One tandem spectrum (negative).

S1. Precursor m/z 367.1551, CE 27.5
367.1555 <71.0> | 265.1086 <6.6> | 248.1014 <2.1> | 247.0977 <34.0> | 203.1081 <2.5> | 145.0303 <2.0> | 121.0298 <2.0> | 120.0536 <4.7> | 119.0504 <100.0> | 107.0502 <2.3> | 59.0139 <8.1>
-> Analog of isoxanthohumol (COc1cc(O)c(CC=C(C)C)c2c1C(=O)CC(c1ccc(O)cc1)O2); mass difference +14.0157, +CH2. (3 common, 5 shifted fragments) Formula C22H24O5, [M-H]-. The link is tentative.
Peaks: 367.1555: C22H23O5- (precursor) | 265.1086: C14H17O5- | 247.0977: C14H15O4- | 203.1081: C13H15O2- | 145.0303: C9H5O2- | 121.0298: C7H5O2- | 119.0504: C8H7O- | 107.0502: C7H7O-

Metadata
Species named by the depositors: Rhynchosia volubilis
Instrument: Q Exactive
Study: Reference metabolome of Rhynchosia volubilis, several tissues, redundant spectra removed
